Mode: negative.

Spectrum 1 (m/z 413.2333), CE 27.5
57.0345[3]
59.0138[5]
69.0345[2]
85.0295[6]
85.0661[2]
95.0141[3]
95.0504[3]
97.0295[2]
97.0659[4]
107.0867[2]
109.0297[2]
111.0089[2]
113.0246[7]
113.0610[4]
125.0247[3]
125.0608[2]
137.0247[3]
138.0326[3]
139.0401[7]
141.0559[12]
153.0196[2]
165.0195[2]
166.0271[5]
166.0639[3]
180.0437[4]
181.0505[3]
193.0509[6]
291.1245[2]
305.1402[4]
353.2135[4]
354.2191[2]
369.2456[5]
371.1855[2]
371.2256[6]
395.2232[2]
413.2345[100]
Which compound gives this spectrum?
The ion is C25H33O5-.
Peak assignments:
m/z 57.0345 C3H5O-
m/z 59.0138 C2H3O2-
m/z 69.0345 C4H5O-
m/z 85.0295 C4H5O2-
m/z 85.0661 C5H9O-
m/z 95.0141 C5H3O2-
m/z 95.0504 C6H7O-
m/z 97.0295 C5H5O2-
m/z 97.0659 C6H9O-
m/z 107.0867 C8H11-
m/z 109.0297 C6H5O2-
m/z 111.0089 C5H3O3-
m/z 113.0246 C5H5O3-
m/z 113.0610 C6H9O2-
m/z 125.0247 C6H5O3-
m/z 125.0608 C7H9O2-
m/z 137.0247 C7H5O3-
m/z 138.0326 C7H6O3-•
m/z 139.0401 C7H7O3-
m/z 141.0559 C7H9O3-
m/z 153.0196 C7H5O4-
m/z 165.0195 C8H5O4-
m/z 166.0271 C8H6O4-•
m/z 166.0639 C9H10O3-•
m/z 180.0437 C9H8O4-•
m/z 181.0505 C9H9O4-
m/z 193.0509 C10H9O4-
m/z 291.1245 C16H19O5-
m/z 305.1402 C17H21O5-
m/z 353.2135 C23H29O3- (C2H4O2 lost)
m/z 395.2232 C25H31O4- (H2O lost)
m/z 413.2345 C25H33O5- precursor

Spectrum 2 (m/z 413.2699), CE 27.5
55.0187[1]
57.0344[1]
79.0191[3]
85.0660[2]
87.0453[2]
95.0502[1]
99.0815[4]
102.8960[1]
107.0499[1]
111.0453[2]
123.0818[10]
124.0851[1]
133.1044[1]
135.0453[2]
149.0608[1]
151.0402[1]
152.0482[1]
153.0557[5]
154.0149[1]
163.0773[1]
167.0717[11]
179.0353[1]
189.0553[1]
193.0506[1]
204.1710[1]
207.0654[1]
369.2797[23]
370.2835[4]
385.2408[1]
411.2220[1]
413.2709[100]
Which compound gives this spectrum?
Ion C26H37O4-, likely [M-H]- of C26H38O4; structure open.
Peak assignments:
m/z 57.0344 C3H5O-
m/z 79.0191 C5H3O-
m/z 85.0660 C5H9O-
m/z 87.0453 C4H7O2-
m/z 99.0815 C6H11O-
m/z 111.0453 C6H7O2-
m/z 123.0818 C8H11O-
m/z 135.0453 C8H7O2-
m/z 149.0608 C9H9O2-
m/z 153.0557 C8H9O3-
m/z 163.0773 C10H11O2-
m/z 167.0717 C9H11O3-
m/z 179.0353 C9H7O4-
m/z 193.0506 C10H9O4-
m/z 369.2797 C25H37O2- (CO2 lost)
m/z 413.2709 C26H37O4- precursor
Chance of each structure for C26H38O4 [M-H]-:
0.19 CCC=CCC=CCC=CCCCCCCCC(=O)c1c(O)c(C)c(O)c(C)c1O (in silico)
0.81 not listed

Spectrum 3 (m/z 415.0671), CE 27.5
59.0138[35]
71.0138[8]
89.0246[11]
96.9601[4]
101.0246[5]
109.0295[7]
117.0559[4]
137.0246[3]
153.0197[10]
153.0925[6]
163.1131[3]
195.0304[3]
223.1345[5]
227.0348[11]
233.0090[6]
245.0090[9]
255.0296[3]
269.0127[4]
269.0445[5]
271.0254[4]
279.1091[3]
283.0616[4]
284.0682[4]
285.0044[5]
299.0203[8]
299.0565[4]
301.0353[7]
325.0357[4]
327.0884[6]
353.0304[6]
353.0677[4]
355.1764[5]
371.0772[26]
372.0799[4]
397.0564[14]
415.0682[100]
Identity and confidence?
Ion C20H15O10-, likely [M-H]- of C20H16O10; structure open.
Peak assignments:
m/z 59.0138 C2H3O2-
m/z 71.0138 C3H3O2-
m/z 89.0246 C3H5O3-
m/z 101.0246 C4H5O3-
m/z 109.0295 C6H5O2-
m/z 137.0246 C7H5O3-
m/z 153.0197 C7H5O4-
m/z 195.0304 C9H7O5-
m/z 227.0348 C13H7O4-
m/z 283.0616 C16H11O5-
m/z 299.0565 C16H11O6-
m/z 301.0353 C15H9O7-
m/z 325.0357 C17H9O7- (C3H6O3 lost)
m/z 327.0884 C18H15O6- (C2O4 lost)
m/z 353.0677 C19H13O7- (CH2O3 lost)
m/z 371.0772 C19H15O8- (CO2 lost)
m/z 397.0564 C20H13O9- (H2O lost)
m/z 415.0682 C20H15O10- precursor

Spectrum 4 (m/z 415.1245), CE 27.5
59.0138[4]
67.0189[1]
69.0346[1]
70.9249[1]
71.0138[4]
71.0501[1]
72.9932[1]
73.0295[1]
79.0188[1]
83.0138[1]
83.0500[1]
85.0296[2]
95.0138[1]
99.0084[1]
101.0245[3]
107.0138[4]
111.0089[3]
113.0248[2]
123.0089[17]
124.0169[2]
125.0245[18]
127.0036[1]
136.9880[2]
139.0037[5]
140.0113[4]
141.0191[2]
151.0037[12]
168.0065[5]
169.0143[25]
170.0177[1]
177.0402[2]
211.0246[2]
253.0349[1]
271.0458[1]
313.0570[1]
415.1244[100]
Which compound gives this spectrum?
Ion C18H23O11-, likely [M-H]- of C18H24O11; structure open.
Peak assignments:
m/z 59.0138 C2H3O2-
m/z 67.0189 C4H3O-
m/z 71.0138 C3H3O2-
m/z 71.0501 C4H7O-
m/z 72.9932 C2HO3-
m/z 73.0295 C3H5O2-
m/z 79.0188 C5H3O-
m/z 83.0138 C4H3O2-
m/z 85.0296 C4H5O2-
m/z 95.0138 C5H3O2-
m/z 101.0245 C4H5O3-
m/z 111.0089 C5H3O3-
m/z 113.0248 C5H5O3-
m/z 125.0245 C6H5O3-
m/z 127.0036 C5H3O4-
m/z 140.0113 C6H4O4-•
m/z 141.0191 C6H5O4-
m/z 168.0065 C7H4O5-•
m/z 169.0143 C7H5O5-
m/z 177.0402 C6H9O6-
m/z 211.0246 C9H7O6-
m/z 271.0458 C11H11O8-
m/z 313.0570 C13H13O9-
m/z 415.1244 C18H23O11- precursor

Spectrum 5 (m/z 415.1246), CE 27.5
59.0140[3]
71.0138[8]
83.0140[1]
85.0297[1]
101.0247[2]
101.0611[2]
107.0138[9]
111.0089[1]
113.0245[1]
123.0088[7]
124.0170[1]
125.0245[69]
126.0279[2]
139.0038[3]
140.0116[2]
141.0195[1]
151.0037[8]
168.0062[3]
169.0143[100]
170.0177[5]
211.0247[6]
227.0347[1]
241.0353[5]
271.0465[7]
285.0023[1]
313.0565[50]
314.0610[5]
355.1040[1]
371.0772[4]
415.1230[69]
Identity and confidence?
Ion C18H23O11-, likely [M-H]- of C18H24O11; structure open.
Peak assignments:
m/z 71.0138 C3H3O2-
m/z 125.0245 C6H5O3-
m/z 169.0143 C7H5O5-
m/z 211.0247 C9H7O6-
m/z 241.0353 C10H9O7-
m/z 271.0465 C11H11O8-
m/z 313.0565 C13H13O9-
m/z 415.1230 C18H23O11- precursor

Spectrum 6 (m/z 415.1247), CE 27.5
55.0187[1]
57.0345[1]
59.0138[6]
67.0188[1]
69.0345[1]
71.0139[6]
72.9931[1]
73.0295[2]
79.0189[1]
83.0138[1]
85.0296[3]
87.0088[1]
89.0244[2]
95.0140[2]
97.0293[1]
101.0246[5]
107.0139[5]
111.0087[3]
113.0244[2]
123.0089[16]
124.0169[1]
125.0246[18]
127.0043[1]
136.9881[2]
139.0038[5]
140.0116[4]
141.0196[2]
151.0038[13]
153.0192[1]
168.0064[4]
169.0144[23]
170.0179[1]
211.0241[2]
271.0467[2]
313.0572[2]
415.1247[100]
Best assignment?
Ion C18H23O11-, likely [M-H]- of C18H24O11; structure open.
Peak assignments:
m/z 55.0187 C3H3O-
m/z 59.0138 C2H3O2-
m/z 71.0139 C3H3O2-
m/z 73.0295 C3H5O2-
m/z 79.0189 C5H3O-
m/z 83.0138 C4H3O2-
m/z 85.0296 C4H5O2-
m/z 89.0244 C3H5O3-
m/z 95.0140 C5H3O2-
m/z 97.0293 C5H5O2-
m/z 101.0246 C4H5O3-
m/z 111.0087 C5H3O3-
m/z 113.0244 C5H5O3-
m/z 125.0246 C6H5O3-
m/z 140.0116 C6H4O4-•
m/z 141.0196 C6H5O4-
m/z 153.0192 C7H5O4-
m/z 168.0064 C7H4O5-•
m/z 169.0144 C7H5O5-
m/z 271.0467 C11H11O8-
m/z 313.0572 C13H13O9-
m/z 415.1247 C18H23O11- precursor

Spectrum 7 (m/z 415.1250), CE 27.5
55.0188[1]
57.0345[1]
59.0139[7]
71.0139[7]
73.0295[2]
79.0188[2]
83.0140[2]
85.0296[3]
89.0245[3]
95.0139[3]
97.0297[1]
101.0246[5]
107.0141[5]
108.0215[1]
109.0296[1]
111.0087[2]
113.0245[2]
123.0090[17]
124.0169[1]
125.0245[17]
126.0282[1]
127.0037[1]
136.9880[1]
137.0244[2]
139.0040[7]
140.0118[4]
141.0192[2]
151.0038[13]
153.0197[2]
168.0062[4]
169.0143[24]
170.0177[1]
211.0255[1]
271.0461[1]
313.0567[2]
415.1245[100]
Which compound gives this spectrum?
Ion C18H23O11-, likely [M-H]- of C18H24O11; structure open.
Peak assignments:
m/z 57.0345 C3H5O-
m/z 59.0139 C2H3O2-
m/z 71.0139 C3H3O2-
m/z 73.0295 C3H5O2-
m/z 79.0188 C5H3O-
m/z 83.0140 C4H3O2-
m/z 85.0296 C4H5O2-
m/z 89.0245 C3H5O3-
m/z 95.0139 C5H3O2-
m/z 97.0297 C5H5O2-
m/z 101.0246 C4H5O3-
m/z 109.0296 C6H5O2-
m/z 111.0087 C5H3O3-
m/z 113.0245 C5H5O3-
m/z 125.0245 C6H5O3-
m/z 127.0037 C5H3O4-
m/z 137.0244 C7H5O3-
m/z 140.0118 C6H4O4-•
m/z 141.0192 C6H5O4-
m/z 153.0197 C7H5O4-
m/z 168.0062 C7H4O5-•
m/z 169.0143 C7H5O5-
m/z 211.0255 C9H7O6-
m/z 271.0461 C11H11O8-
m/z 313.0567 C13H13O9-
m/z 415.1245 C18H23O11- precursor

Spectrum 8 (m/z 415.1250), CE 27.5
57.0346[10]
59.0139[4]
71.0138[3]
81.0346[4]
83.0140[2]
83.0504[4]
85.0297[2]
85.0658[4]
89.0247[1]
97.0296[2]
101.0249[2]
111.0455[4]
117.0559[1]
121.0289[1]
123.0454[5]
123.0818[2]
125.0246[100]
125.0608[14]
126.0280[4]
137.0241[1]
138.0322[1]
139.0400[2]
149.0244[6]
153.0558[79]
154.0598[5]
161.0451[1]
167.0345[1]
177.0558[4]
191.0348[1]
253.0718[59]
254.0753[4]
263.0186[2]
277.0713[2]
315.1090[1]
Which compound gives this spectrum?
Ion C18H23O11-, likely [M-H]- of C18H24O11; structure open.
Peak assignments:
m/z 57.0346 C3H5O-
m/z 59.0139 C2H3O2-
m/z 123.0454 C7H7O2-
m/z 125.0246 C6H5O3-
m/z 125.0608 C7H9O2-
m/z 149.0244 C8H5O3-
m/z 153.0558 C8H9O3-
m/z 177.0558 C10H9O3-
m/z 253.0718 C12H13O6-

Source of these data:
Study organism: Syzygium hancei
Mass spectrometer: Q Exactive
Study: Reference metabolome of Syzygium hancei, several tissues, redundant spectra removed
